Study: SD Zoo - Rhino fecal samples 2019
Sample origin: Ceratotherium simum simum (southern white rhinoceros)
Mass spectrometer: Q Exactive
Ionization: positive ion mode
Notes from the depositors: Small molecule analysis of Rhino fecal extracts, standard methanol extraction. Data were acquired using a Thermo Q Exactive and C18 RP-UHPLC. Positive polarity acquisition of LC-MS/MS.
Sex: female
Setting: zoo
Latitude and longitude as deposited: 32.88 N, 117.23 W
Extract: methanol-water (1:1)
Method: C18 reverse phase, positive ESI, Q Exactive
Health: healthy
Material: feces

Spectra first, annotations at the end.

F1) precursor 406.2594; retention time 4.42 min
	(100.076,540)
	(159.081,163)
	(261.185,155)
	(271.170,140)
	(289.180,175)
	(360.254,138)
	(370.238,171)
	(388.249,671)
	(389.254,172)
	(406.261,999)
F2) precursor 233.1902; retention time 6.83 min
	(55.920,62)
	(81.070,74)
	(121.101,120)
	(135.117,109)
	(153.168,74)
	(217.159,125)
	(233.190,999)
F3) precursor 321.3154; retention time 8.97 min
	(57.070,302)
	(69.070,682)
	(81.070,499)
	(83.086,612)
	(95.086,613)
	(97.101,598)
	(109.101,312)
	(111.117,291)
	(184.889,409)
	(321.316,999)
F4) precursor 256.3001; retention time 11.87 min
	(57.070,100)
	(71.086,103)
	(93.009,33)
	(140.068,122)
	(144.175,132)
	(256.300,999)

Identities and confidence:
F1 (406.2594): Ion formula C23H36NO5+; adduct and structure open.
Annotated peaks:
- 100.076 = C5H10NO+
- 159.081 = C11H11O+
- 261.185 = C17H25O2+ loss of C6H11NO3
- 271.170 = C18H23O2+ loss of C5H13NO3
- 289.180 = C18H25O3+ loss of C5H11NO2
- 360.254 = C22H34NO3+ loss of CH2O2
- 370.238 = C23H32NO3+ loss of 2 H2O
- 388.249 = C23H34NO4+ loss of H2O
- 406.261 = precursor
F2 (233.1902): Ion C16H25O+, likely [M+H]+ of C16H24O; structure open. (p = 0.96).
Annotated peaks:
- 81.070 = C6H9+ loss of C10H16O
- 121.101 = C9H13+ loss of C7H12O
- 135.117 = C10H15+ loss of C6H10O
- 217.159 = C15H21O+ loss of CH4
- 233.190 = precursor
Ranked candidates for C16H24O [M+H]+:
- 0.44 1-(2,6,6-Trimethyl-2-cyclohexen-1-yl)-1,6-heptadien-3-one, C=CCCC(=O)C=CC1C(C)=CCCC1(C)C
- 0.12 9,13-dimethyltetradeca-1,6,9,12-tetraen-5-one, C=CCCC(=O)C=CCC(C)=CCC=C(C)C
- 0.09 1-(2,6,6-trimethylcyclohex-2-en-1-yl)hepta-1,4-dien-3-one, CCC=CC(=O)C=CC1C(C)=CCCC1(C)C
- 0.35 not listed
F3 (321.3154): Ion formula C22H41O+; adduct and structure open.
Annotated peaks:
- 57.070 = C4H9+
- 69.070 = C5H9+
- 81.070 = C6H9+
- 83.086 = C6H11+
- 95.086 = C7H11+
- 97.101 = C7H13+
- 109.101 = C8H13+
- 111.117 = C8H15+
- 321.316 = precursor
F4 (256.3001): Ion formula C17H38N+; adduct and structure open.
Annotated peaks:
- 57.070 = C4H9+ loss of C13H29N
- 71.086 = C5H11+ loss of C12H27N
- 144.175 = C9H22N+ loss of C8H16
- 256.300 = precursor
